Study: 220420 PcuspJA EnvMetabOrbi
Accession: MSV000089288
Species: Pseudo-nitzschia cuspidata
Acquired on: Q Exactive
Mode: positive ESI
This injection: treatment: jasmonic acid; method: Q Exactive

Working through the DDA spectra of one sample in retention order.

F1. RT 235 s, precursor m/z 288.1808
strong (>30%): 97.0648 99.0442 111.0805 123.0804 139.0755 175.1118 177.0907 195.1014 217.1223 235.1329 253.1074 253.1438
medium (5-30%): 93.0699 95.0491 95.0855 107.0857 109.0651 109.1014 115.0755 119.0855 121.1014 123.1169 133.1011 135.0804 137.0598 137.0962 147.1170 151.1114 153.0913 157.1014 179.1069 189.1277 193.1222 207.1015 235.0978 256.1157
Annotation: Likely formula C14H22O5 ([M+NH4]+, ion C14H26NO5+). (p = 0.99).
Assigned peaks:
93.0699: C7H9+ (C7H17NO5 lost)
95.0491: C6H7O+ (C8H19NO4 lost)
95.0855: C7H11+ (C7H15NO5 lost)
97.0648: C6H9O+ (C8H17NO4 lost)
99.0442: C5H7O2+ (C9H19NO3 lost)
107.0857: C8H11+ (C6H15NO5 lost)
109.0651: C7H9O+ (C7H17NO4 lost)
109.1014: C8H13+ (C6H13NO5 lost)
111.0805: C7H11O+ (C7H15NO4 lost)
115.0755: C6H11O2+ (C8H15NO3 lost)
119.0855: C9H11+ (C5H15NO5 lost)
123.1169: C9H15+ (C5H11NO5 lost)
135.0804: C9H11O+ (C5H15NO4 lost)
137.0598: C8H9O2+ (C6H17NO3 lost)
139.0755: C8H11O2+ (C6H15NO3 lost)
147.1170: C11H15+ (C3H11NO5 lost)
151.1114: C10H15O+ (C4H11NO4 lost)
153.0913: C9H13O2+ (C5H13NO3 lost)
157.1014: C12H13+ (C2H13NO5 lost)
175.1118: C12H15O+ (C2H11NO4 lost)
177.0907: C11H13O2+ (C3H13NO3 lost)
179.1069: C11H15O2+ (C3H11NO3 lost)
189.1277: C13H17O+ (CH9NO4 lost)
193.1222: C12H17O2+ (C2H9NO3 lost)
195.1014: C11H15O3+ (C3H11NO2 lost)
207.1015: C12H15O3+ (C2H11NO2 lost)
217.1223: C14H17O2+ (H9NO3 lost)
235.1329: C14H19O3+ (2 H2O + NH3 lost)
253.1438: C14H21O4+ (H2O + NH3 lost)

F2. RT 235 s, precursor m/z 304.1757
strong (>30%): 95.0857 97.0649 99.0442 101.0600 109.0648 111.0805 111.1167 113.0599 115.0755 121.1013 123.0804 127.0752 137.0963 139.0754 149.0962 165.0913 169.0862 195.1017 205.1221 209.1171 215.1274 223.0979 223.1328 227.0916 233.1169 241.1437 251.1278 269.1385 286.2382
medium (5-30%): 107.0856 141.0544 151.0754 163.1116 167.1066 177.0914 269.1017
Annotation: Likely formula C14H22O6 ([M+NH4]+, ion C14H26NO6+). (p = 0.91).
Assigned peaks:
95.0857: C7H11+
97.0649: C6H9O+
99.0442: C5H7O2+
101.0600: C5H9O2+
107.0856: C8H11+ (C6H15NO6 lost)
109.0648: C7H9O+ (C7H17NO5 lost)
111.0805: C7H11O+ (C7H15NO5 lost)
111.1167: C8H15+ (C6H11NO6 lost)
113.0599: C6H9O2+ (C8H17NO4 lost)
115.0755: C6H11O2+ (C8H15NO4 lost)
127.0752: C7H11O2+ (C7H15NO4 lost)
139.0754: C8H11O2+ (C6H15NO4 lost)
141.0544: C7H9O3+ (C7H17NO3 lost)
149.0962: C10H13O+ (C4H13NO5 lost)
151.0754: C9H11O2+ (C5H15NO4 lost)
163.1116: C11H15O+ (C3H11NO5 lost)
165.0913: C10H13O2+ (C4H13NO4 lost)
167.1066: C10H15O2+ (C4H11NO4 lost)
169.0862: C9H13O3+ (C5H13NO3 lost)
177.0914: C11H13O2+ (C3H13NO4 lost)
195.1017: C11H15O3+ (C3H11NO3 lost)
205.1221: C13H17O2+ (CH9NO4 lost)
209.1171: C12H17O3+ (C2H9NO3 lost)
215.1274: C11H19O4+ (C3H7NO2 lost)
223.1328: C13H19O3+ (CH7NO3 lost)
227.0916: C11H15O5+ (C3H11NO lost)
233.1169: C14H17O3+ (H9NO3 lost)
241.1437: C13H21O4+ (CH5NO2 lost)
251.1278: C14H19O4+ (2 H2O + NH3 lost)
269.1385: C14H21O5+ (H2O + NH3 lost)
Chance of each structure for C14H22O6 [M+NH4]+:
CC1C(=O)OC2(C)OC1C1(C)OC2(C)C(O)C(C)C1O (in silico) (7%)
CCC(C)(C(=O)CC1C(=O)OC(C)(O)C1C)C(=O)OC (5%)
something else (88%)

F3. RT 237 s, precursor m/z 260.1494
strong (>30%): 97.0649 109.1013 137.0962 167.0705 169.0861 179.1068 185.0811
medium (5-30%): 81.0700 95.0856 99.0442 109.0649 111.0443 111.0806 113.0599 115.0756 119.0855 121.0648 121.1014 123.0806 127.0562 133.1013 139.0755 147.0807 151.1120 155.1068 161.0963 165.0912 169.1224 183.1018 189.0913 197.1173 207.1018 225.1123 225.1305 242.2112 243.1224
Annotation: Ion formula C12H22NO5+; adduct and structure open. (p = 1.00).
Assigned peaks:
81.0700: C6H9+ (C6H13NO5 lost)
95.0856: C7H11+ (C5H11NO5 lost)
97.0649: C6H9O+ (C6H13NO4 lost)
99.0442: C5H7O2+ (C7H15NO3 lost)
109.0649: C7H9O+ (C5H13NO4 lost)
109.1013: C8H13+ (C4H9NO5 lost)
111.0443: C6H7O2+ (C6H15NO3 lost)
111.0806: C7H11O+ (C5H11NO4 lost)
113.0599: C6H9O2+ (C6H13NO3 lost)
115.0756: C6H11O2+ (C6H11NO3 lost)
119.0855: C9H11+ (C3H11NO5 lost)
121.0648: C8H9O+ (C4H13NO4 lost)
139.0755: C8H11O2+ (C4H11NO3 lost)
147.0807: C10H11O+ (C2H11NO4 lost)
151.1120: C10H15O+ (C2H7NO4 lost)
155.1068: C9H15O2+ (C3H7NO3 lost)
161.0963: C11H13O+ (CH9NO4 lost)
165.0912: C10H13O2+ (C2H9NO3 lost)
167.0705: C9H11O3+ (C3H11NO2 lost)
169.0861: C9H13O3+ (C3H9NO2 lost)
169.1224: C10H17O2+ (C2H5NO3 lost)
179.1068: C11H15O2+ (CH7NO3 lost)
183.1018: C10H15O3+ (C2H7NO2 lost)
185.0811: C9H13O4+ (C3H9NO lost)
189.0913: C12H13O2+ (H9NO3 lost)
197.1173: C11H17O3+ (CH5NO2 lost)
207.1018: C12H15O3+ (2 H2O + NH3 lost)
225.1123: C12H17O4+ (H2O + NH3 lost)
243.1224: C12H19O5+ (NH3 lost)

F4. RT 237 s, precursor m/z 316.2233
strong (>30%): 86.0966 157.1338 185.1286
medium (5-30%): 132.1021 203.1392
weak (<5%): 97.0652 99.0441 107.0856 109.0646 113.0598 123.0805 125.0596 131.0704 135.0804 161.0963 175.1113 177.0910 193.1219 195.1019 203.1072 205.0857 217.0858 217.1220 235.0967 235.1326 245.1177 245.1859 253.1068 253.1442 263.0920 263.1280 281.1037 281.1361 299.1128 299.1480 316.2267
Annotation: Likely formula C15H29N3O4 ([M+H]+, ion C15H30N3O4+). (p = 0.97).
Assigned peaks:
86.0966: C5H12N+
132.1021: C6H14NO2+ (C9H16N2O2 lost)
157.1338: C8H17N2O+ (C7H13NO3 lost)
185.1286: C9H17N2O2+ (C6H13NO2 lost)
203.1392: C9H19N2O3+ (C6H11NO lost)
316.2267: C15H30N3O4+ precursor
Chance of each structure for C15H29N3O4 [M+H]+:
Leu-Ala-Leu, CC(C)CC(N)C(=O)NC(C)C(=O)NC(CC(C)C)C(=O)O (13%)
something else (87%)

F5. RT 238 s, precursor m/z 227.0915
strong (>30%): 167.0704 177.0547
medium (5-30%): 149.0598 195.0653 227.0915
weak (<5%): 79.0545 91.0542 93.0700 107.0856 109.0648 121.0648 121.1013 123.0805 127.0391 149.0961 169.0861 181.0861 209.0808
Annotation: Ion formula C11H15O5+; adduct and structure open. (p = 1.00).
Assigned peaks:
149.0598: C9H9O2+ (C2H6O3 lost)
167.0704: C9H11O3+ (C2H4O2 lost)
177.0547: C10H9O3+ (CH6O2 lost)
195.0653: C10H11O4+ (CH4O lost)
227.0915: C11H15O5+ precursor

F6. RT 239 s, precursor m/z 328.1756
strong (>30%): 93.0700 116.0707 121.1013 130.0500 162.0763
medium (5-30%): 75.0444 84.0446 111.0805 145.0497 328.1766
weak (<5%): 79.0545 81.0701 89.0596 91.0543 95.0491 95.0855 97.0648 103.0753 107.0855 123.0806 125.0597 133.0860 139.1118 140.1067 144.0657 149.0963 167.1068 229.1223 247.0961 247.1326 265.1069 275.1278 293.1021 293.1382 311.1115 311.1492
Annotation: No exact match. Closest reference: a known compound, CC(=CCNC(CCC(=O)O)C(=O)O)CCC=C(C)C(=O)O ([M+H]+ 314.1598), shifted by +14.0157 (+CH2). Formula C16H25NO6, [M+H]+. Reads as one more CH2 (methylated form or homolog).
Assigned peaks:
75.0444: C3H7O2+
79.0545: C6H7+
81.0701: C6H9+
84.0446: C4H6NO+
89.0596: C4H9O2+
91.0543: C7H7+
93.0700: C7H9+
95.0491: C6H7O+
95.0855: C7H11+
107.0855: C8H11+
111.0805: C7H11O+
116.0707: C5H10NO2+
125.0597: C7H9O2+
130.0500: C5H8NO3+ (C11H18O3 lost)
139.1118: C9H15O+ (C7H11NO5 lost)
144.0657: C6H10NO3+ (C10H16O3 lost)
149.0963: C10H13O+ (C6H13NO5 lost)
162.0763: C6H12NO4+ (C10H14O2 lost)
167.1068: C10H15O2+ (C6H11NO4 lost)
328.1766: C16H26NO6+ precursor

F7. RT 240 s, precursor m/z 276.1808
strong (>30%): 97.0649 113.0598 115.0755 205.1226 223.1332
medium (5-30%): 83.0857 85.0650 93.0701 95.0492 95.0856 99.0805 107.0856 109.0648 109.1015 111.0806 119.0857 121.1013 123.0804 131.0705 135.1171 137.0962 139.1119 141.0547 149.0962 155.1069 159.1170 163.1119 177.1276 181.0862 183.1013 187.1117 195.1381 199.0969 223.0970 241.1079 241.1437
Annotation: Ion formula C13H26NO5+; adduct and structure open. (p = 0.94).
Assigned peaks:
83.0857: C6H11+ (C7H15NO5 lost)
85.0650: C5H9O+ (C8H17NO4 lost)
93.0701: C7H9+ (C6H17NO5 lost)
95.0492: C6H7O+ (C7H19NO4 lost)
95.0856: C7H11+ (C6H15NO5 lost)
97.0649: C6H9O+ (C7H17NO4 lost)
99.0805: C6H11O+ (C7H15NO4 lost)
107.0856: C8H11+ (C5H15NO5 lost)
109.0648: C7H9O+ (C6H17NO4 lost)
109.1015: C8H13+ (C5H13NO5 lost)
111.0806: C7H11O+ (C6H15NO4 lost)
113.0598: C6H9O2+ (C7H17NO3 lost)
115.0755: C6H11O2+ (C7H15NO3 lost)
119.0857: C9H11+ (C4H15NO5 lost)
131.0705: C6H11O3+ (C7H15NO2 lost)
135.1171: C10H15+ (C3H11NO5 lost)
139.1119: C9H15O+ (C4H11NO4 lost)
141.0547: C7H9O3+ (C6H17NO2 lost)
149.0962: C10H13O+ (C3H13NO4 lost)
155.1069: C9H15O2+ (C4H11NO3 lost)
159.1170: C12H15+ (CH11NO5 lost)
163.1119: C11H15O+ (C2H11NO4 lost)
177.1276: C12H17O+ (CH9NO4 lost)
181.0862: C10H13O3+ (C3H13NO2 lost)
183.1013: C10H15O3+ (C3H11NO2 lost)
187.1117: C13H15O+ (H11NO4 lost)
195.1381: C12H19O2+ (CH7NO3 lost)
199.0969: C10H15O4+ (C3H11NO lost)
205.1226: C13H17O2+ (H9NO3 lost)
223.1332: C13H19O3+ (2 H2O + NH3 lost)
241.1437: C13H21O4+ (H2O + NH3 lost)

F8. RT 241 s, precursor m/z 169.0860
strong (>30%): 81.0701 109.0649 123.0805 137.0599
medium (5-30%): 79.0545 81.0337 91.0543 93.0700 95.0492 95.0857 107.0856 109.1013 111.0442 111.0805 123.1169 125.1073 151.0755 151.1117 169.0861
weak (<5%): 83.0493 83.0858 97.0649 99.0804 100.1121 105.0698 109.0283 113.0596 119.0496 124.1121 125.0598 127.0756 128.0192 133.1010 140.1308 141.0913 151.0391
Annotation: Ion formula C9H13O3+; adduct and structure open. (p = 1.00).
Assigned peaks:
79.0545: C6H7+ (C3H6O3 lost)
81.0337: C5H5O+ (C4H8O2 lost)
81.0701: C6H9+ (C3H4O3 lost)
91.0543: C7H7+ (C2H6O3 lost)
93.0700: C7H9+ (C2H4O3 lost)
95.0492: C6H7O+ (C3H6O2 lost)
95.0857: C7H11+ (C2H2O3 lost)
107.0856: C8H11+ (CH2O3 lost)
109.0649: C7H9O+ (C2H4O2 lost)
111.0442: C6H7O2+ (C3H6O lost)
111.0805: C7H11O+ (C2H2O2 lost)
127.0756: C7H11O2+ (C2H2O lost)
137.0599: C8H9O2+ (CH4O lost)
151.0755: C9H11O2+ (H2O lost)
169.0861: C9H13O3+ precursor

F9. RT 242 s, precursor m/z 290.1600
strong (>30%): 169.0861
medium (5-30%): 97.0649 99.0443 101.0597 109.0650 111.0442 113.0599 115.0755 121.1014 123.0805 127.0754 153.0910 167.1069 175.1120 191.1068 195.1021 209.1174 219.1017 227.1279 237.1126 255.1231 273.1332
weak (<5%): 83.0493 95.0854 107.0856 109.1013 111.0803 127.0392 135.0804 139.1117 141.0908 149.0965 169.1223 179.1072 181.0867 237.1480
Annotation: Ion formula C13H24NO6+; adduct and structure open. (p = 1.00).
Assigned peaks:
97.0649: C6H9O+ (C7H15NO5 lost)
99.0443: C5H7O2+ (C8H17NO4 lost)
101.0597: C5H9O2+ (C8H15NO4 lost)
109.0650: C7H9O+ (C6H15NO5 lost)
111.0442: C6H7O2+ (C7H17NO4 lost)
113.0599: C6H9O2+ (C7H15NO4 lost)
115.0755: C6H11O2+ (C7H13NO4 lost)
127.0392: C6H7O3+ (C7H17NO3 lost)
127.0754: C7H11O2+ (C6H13NO4 lost)
139.1117: C9H15O+ (C4H9NO5 lost)
153.0910: C9H13O2+ (C4H11NO4 lost)
167.1069: C10H15O2+ (C3H9NO4 lost)
169.0861: C9H13O3+ (C4H11NO3 lost)
175.1120: C12H15O+ (CH9NO5 lost)
179.1072: C11H15O2+ (C2H9NO4 lost)
181.0867: C10H13O3+ (C3H11NO3 lost)
191.1068: C12H15O2+ (CH9NO4 lost)
195.1021: C11H15O3+ (C2H9NO3 lost)
209.1174: C12H17O3+ (CH7NO3 lost)
219.1017: C13H15O3+ (H9NO3 lost)
227.1279: C12H19O4+ (CH5NO2 lost)
237.1126: C13H17O4+ (2 H2O + NH3 lost)
255.1231: C13H19O5+ (H2O + NH3 lost)
273.1332: C13H21O6+ (NH3 lost)

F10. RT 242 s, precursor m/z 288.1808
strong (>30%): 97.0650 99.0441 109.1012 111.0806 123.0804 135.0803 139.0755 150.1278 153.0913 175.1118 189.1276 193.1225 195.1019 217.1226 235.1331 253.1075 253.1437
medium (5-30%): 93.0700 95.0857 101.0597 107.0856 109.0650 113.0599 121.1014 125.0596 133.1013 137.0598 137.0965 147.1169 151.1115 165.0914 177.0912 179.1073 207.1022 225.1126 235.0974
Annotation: Ion formula C14H26NO5+; adduct and structure open. (p = 1.00).
Assigned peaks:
93.0700: C7H9+ (C7H17NO5 lost)
95.0857: C7H11+ (C7H15NO5 lost)
97.0650: C6H9O+ (C8H17NO4 lost)
99.0441: C5H7O2+ (C9H19NO3 lost)
101.0597: C5H9O2+ (C9H17NO3 lost)
107.0856: C8H11+ (C6H15NO5 lost)
109.0650: C7H9O+ (C7H17NO4 lost)
109.1012: C8H13+ (C6H13NO5 lost)
111.0806: C7H11O+ (C7H15NO4 lost)
113.0599: C6H9O2+ (C8H17NO3 lost)
125.0596: C7H9O2+ (C7H17NO3 lost)
135.0803: C9H11O+ (C5H15NO4 lost)
137.0598: C8H9O2+ (C6H17NO3 lost)
139.0755: C8H11O2+ (C6H15NO3 lost)
147.1169: C11H15+ (C3H11NO5 lost)
150.1278: C10H16N+ (C4H10O5 lost)
151.1115: C10H15O+ (C4H11NO4 lost)
153.0913: C9H13O2+ (C5H13NO3 lost)
175.1118: C12H15O+ (C2H11NO4 lost)
177.0912: C11H13O2+ (C3H13NO3 lost)
179.1073: C11H15O2+ (C3H11NO3 lost)
189.1276: C13H17O+ (CH9NO4 lost)
193.1225: C12H17O2+ (C2H9NO3 lost)
195.1019: C11H15O3+ (C3H11NO2 lost)
207.1022: C12H15O3+ (C2H11NO2 lost)
217.1226: C14H17O2+ (H9NO3 lost)
225.1126: C12H17O4+ (C2H9NO lost)
235.1331: C14H19O3+ (2 H2O + NH3 lost)
253.1437: C14H21O4+ (H2O + NH3 lost)

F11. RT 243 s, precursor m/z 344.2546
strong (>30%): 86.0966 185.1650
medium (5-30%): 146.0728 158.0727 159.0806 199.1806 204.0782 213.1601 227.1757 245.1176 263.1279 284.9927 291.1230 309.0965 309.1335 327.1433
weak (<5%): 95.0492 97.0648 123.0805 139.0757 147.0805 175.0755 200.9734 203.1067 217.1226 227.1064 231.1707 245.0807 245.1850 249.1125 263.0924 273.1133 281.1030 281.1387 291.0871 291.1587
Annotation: Likely formula C17H33N3O4 ([M+H]+, ion C17H34N3O4+). (p = 0.93).
Assigned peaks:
86.0966: C5H12N+
97.0648: C6H9O+
158.0727: C11H10O+•
159.0806: C11H11O+ (C6H23N3O3 lost)
185.1650: C10H21N2O+ (C7H13NO3 lost)
199.1806: C11H23N2O+ (C6H11NO3 lost)
213.1601: C11H21N2O2+ (C6H13NO2 lost)
227.1757: C12H23N2O2+ (C5H11NO2 lost)

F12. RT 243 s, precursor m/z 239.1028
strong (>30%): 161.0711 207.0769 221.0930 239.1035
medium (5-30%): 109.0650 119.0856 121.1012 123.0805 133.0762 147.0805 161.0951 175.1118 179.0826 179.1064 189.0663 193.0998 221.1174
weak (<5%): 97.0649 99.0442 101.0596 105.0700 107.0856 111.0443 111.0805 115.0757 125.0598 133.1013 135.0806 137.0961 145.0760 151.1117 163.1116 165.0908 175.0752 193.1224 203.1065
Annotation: Likely formula C11H14N2O4 ([M+H]+, ion C11H15N2O4+). (p = 0.96).
Assigned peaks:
97.0649: C6H9O+ (C5H6N2O3 lost)
99.0442: C5H7O2+ (C6H8N2O2 lost)
101.0596: C5H9O2+ (C6H6N2O2 lost)
105.0700: C8H9+ (C3H6N2O4 lost)
107.0856: C8H11+ (C3H4N2O4 lost)
109.0650: C7H9O+ (C4H6N2O3 lost)
111.0443: C6H7O2+ (C5H8N2O2 lost)
111.0805: C7H11O+ (C4H4N2O3 lost)
115.0757: C6H11O2+ (C5H4N2O2 lost)
119.0856: C9H11+ (C2H4N2O4 lost)
125.0598: C7H9O2+ (C4H6N2O2 lost)
133.0762: C8H9N2+ (C3H6O4 lost)
135.0806: C9H11O+ (C2H4N2O3 lost)
145.0760: C9H9N2+ (C2H6O4 lost)
147.0805: C10H11O+ (CH4N2O3 lost)
151.1117: C10H15O+ (CN2O3 lost)
161.0711: C9H9N2O+ (C2H6O3 lost)
165.0908: C10H13O2+ (CH2N2O2 lost)
179.0826: C9H11N2O2+ (C2H4O2 lost)
189.0663: C10H9N2O2+ (CH6O2 lost)
207.0769: C10H11N2O3+ (CH4O lost)
221.0930: C11H13N2O3+ (H2O lost)
239.1035: C11H15N2O4+ precursor
Chance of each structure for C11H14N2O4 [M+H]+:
3-[5-(3-methoxy-3-oxopropyl)pyrazin-2-yl]propanoic acid, COC(=O)CCc1cnc(CCC(=O)O)cn1 (17%)
something else (83%)

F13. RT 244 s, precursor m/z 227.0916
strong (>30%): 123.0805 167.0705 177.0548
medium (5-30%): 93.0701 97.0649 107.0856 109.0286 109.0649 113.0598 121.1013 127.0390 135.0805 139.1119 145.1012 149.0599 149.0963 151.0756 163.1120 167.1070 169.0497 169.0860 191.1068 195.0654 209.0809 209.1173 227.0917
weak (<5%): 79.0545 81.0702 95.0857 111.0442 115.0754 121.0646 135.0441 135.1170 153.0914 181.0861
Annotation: Ion formula C11H15O5+; adduct and structure open. (p = 1.00).
Assigned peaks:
93.0701: C7H9+ (C4H6O5 lost)
97.0649: C6H9O+ (C5H6O4 lost)
107.0856: C8H11+ (C3H4O5 lost)
109.0286: C6H5O2+ (C5H10O3 lost)
109.0649: C7H9O+ (C4H6O4 lost)
111.0442: C6H7O2+ (C5H8O3 lost)
113.0598: C6H9O2+ (C5H6O3 lost)
115.0754: C6H11O2+ (C5H4O3 lost)
127.0390: C6H7O3+ (C5H8O2 lost)
135.0441: C8H7O2+ (C3H8O3 lost)
135.0805: C9H11O+ (C2H4O4 lost)
139.1119: C9H15O+ (C2O4 lost)
149.0599: C9H9O2+ (C2H6O3 lost)
149.0963: C10H13O+ (CH2O4 lost)
151.0756: C9H11O2+ (C2H4O3 lost)
167.0705: C9H11O3+ (C2H4O2 lost)
169.0497: C8H9O4+ (C3H6O lost)
169.0860: C9H13O3+ (C2H2O2 lost)
177.0548: C10H9O3+ (CH6O2 lost)
181.0861: C10H13O3+ (CH2O2 lost)
195.0654: C10H11O4+ (CH4O lost)
209.0809: C11H13O4+ (H2O lost)
227.0917: C11H15O5+ precursor

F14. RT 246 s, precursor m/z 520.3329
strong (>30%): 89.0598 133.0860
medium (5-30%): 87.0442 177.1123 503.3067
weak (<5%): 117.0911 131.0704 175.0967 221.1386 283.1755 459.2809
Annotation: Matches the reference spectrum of undecaethylene glycol. Formula C22H46O12, ion [M+NH4]+, structure OCCOCCOCCOCCOCCOCCOCCOCCOCCOCCOCCO.
Assigned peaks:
87.0442: C4H7O2+
89.0598: C4H9O2+
131.0704: C6H11O3+
175.0967: C8H15O4+
177.1123: C8H17O4+
221.1386: C10H21O5+
503.3067: C22H47O12+ (NH3 lost)

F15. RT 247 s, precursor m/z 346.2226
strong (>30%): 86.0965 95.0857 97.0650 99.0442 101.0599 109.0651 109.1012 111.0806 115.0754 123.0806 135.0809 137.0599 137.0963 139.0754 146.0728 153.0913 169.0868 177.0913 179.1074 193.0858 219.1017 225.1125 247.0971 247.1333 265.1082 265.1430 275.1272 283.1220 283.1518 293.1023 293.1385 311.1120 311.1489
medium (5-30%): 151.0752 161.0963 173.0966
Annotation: Ion formula C17H32NO6+; adduct and structure open. (p = 0.91).
Assigned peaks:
95.0857: C7H11+
97.0650: C6H9O+
99.0442: C5H7O2+
101.0599: C5H9O2+
109.0651: C7H9O+
109.1012: C8H13+
111.0806: C7H11O+
115.0754: C6H11O2+
135.0809: C9H11O+
137.0599: C8H9O2+
139.0754: C8H11O2+
146.0728: C10H10O+•
151.0752: C9H11O2+ (C8H21NO4 lost)
153.0913: C9H13O2+ (C8H19NO4 lost)
161.0963: C11H13O+ (C6H19NO5 lost)
169.0868: C9H13O3+ (C8H19NO3 lost)
173.0966: C12H13O+ (C5H19NO5 lost)
177.0913: C11H13O2+ (C6H19NO4 lost)
179.1074: C11H15O2+ (C6H17NO4 lost)
247.1333: C15H19O3+ (C2H13NO3 lost)
265.1430: C15H21O4+ (C2H11NO2 lost)

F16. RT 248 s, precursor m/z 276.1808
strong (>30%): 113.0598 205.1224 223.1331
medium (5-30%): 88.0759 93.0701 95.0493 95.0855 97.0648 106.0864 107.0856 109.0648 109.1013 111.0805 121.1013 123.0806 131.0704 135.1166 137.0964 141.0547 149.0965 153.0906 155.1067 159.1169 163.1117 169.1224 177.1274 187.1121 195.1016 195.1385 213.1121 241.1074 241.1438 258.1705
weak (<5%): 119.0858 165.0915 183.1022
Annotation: Likely formula C13H22O5 ([M+NH4]+, ion C13H26NO5+). (p = 0.81).
Assigned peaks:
93.0701: C7H9+ (C6H17NO5 lost)
95.0493: C6H7O+ (C7H19NO4 lost)
95.0855: C7H11+ (C6H15NO5 lost)
97.0648: C6H9O+ (C7H17NO4 lost)
107.0856: C8H11+ (C5H15NO5 lost)
109.0648: C7H9O+ (C6H17NO4 lost)
109.1013: C8H13+ (C5H13NO5 lost)
111.0805: C7H11O+ (C6H15NO4 lost)
113.0598: C6H9O2+ (C7H17NO3 lost)
119.0858: C9H11+ (C4H15NO5 lost)
131.0704: C6H11O3+ (C7H15NO2 lost)
135.1166: C10H15+ (C3H11NO5 lost)
141.0547: C7H9O3+ (C6H17NO2 lost)
149.0965: C10H13O+ (C3H13NO4 lost)
155.1067: C9H15O2+ (C4H11NO3 lost)
159.1169: C12H15+ (CH11NO5 lost)
163.1117: C11H15O+ (C2H11NO4 lost)
165.0915: C10H13O2+ (C3H13NO3 lost)
169.1224: C10H17O2+ (C3H9NO3 lost)
177.1274: C12H17O+ (CH9NO4 lost)
183.1022: C10H15O3+ (C3H11NO2 lost)
187.1121: C13H15O+ (H11NO4 lost)
195.1016: C11H15O3+ (C2H11NO2 lost)
195.1385: C12H19O2+ (CH7NO3 lost)
205.1224: C13H17O2+ (H9NO3 lost)
213.1121: C11H17O4+ (C2H9NO lost)
223.1331: C13H19O3+ (2 H2O + NH3 lost)
241.1438: C13H21O4+ (H2O + NH3 lost)
258.1705: C13H24NO4+ (H2O lost)

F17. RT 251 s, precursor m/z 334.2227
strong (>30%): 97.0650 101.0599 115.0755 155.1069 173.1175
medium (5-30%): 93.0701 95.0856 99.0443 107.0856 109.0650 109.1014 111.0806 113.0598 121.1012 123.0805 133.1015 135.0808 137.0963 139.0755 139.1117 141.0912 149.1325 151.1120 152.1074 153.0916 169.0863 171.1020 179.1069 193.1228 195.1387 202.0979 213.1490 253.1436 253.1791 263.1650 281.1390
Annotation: Likely formula C16H28O6 ([M+NH4]+, ion C16H32NO6+). (p = 0.93).
Assigned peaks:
93.0701: C7H9+
95.0856: C7H11+
97.0650: C6H9O+
99.0443: C5H7O2+
101.0599: C5H9O2+
107.0856: C8H11+
109.0650: C7H9O+
109.1014: C8H13+
111.0806: C7H11O+
113.0598: C6H9O2+
115.0755: C6H11O2+
135.0808: C9H11O+ (C7H21NO5 lost)
139.0755: C8H11O2+ (C8H21NO4 lost)
139.1117: C9H15O+ (C7H17NO5 lost)
141.0912: C8H13O2+ (C8H19NO4 lost)
149.1325: C11H17+ (C5H15NO6 lost)
151.1120: C10H15O+ (C6H17NO5 lost)
152.1074: C9H14NO+ (C7H18O5 lost)
153.0916: C9H13O2+ (C7H19NO4 lost)
155.1069: C9H15O2+ (C7H17NO4 lost)
169.0863: C9H13O3+ (C7H19NO3 lost)
171.1020: C9H15O3+ (C7H17NO3 lost)
173.1175: C9H17O3+ (C7H15NO3 lost)
179.1069: C11H15O2+ (C5H17NO4 lost)
213.1490: C12H21O3+ (C4H11NO3 lost)
253.1436: C14H21O4+ (C2H11NO2 lost)
263.1650: C16H23O3+ (H9NO3 lost)

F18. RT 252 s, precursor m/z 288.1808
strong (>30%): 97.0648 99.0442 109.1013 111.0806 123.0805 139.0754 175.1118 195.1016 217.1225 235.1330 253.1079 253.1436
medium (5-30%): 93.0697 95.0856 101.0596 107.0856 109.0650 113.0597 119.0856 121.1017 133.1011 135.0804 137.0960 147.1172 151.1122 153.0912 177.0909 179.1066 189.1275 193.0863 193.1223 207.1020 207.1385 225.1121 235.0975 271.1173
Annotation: Likely formula C14H22O5 ([M+NH4]+, ion C14H26NO5+). (p = 0.98).
Assigned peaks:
93.0697: C7H9+ (C7H17NO5 lost)
95.0856: C7H11+ (C7H15NO5 lost)
97.0648: C6H9O+ (C8H17NO4 lost)
99.0442: C5H7O2+ (C9H19NO3 lost)
101.0596: C5H9O2+ (C9H17NO3 lost)
107.0856: C8H11+ (C6H15NO5 lost)
109.0650: C7H9O+ (C7H17NO4 lost)
109.1013: C8H13+ (C6H13NO5 lost)
111.0806: C7H11O+ (C7H15NO4 lost)
113.0597: C6H9O2+ (C8H17NO3 lost)
119.0856: C9H11+ (C5H15NO5 lost)
135.0804: C9H11O+ (C5H15NO4 lost)
139.0754: C8H11O2+ (C6H15NO3 lost)
147.1172: C11H15+ (C3H11NO5 lost)
151.1122: C10H15O+ (C4H11NO4 lost)
153.0912: C9H13O2+ (C5H13NO3 lost)
175.1118: C12H15O+ (C2H11NO4 lost)
177.0909: C11H13O2+ (C3H13NO3 lost)
179.1066: C11H15O2+ (C3H11NO3 lost)
189.1275: C13H17O+ (CH9NO4 lost)
193.0863: C11H13O3+ (C3H13NO2 lost)
193.1223: C12H17O2+ (C2H9NO3 lost)
195.1016: C11H15O3+ (C3H11NO2 lost)
207.1020: C12H15O3+ (C2H11NO2 lost)
207.1385: C13H19O2+ (CH7NO3 lost)
217.1225: C14H17O2+ (H9NO3 lost)
225.1121: C12H17O4+ (C2H9NO lost)
235.1330: C14H19O3+ (2 H2O + NH3 lost)
253.1436: C14H21O4+ (H2O + NH3 lost)
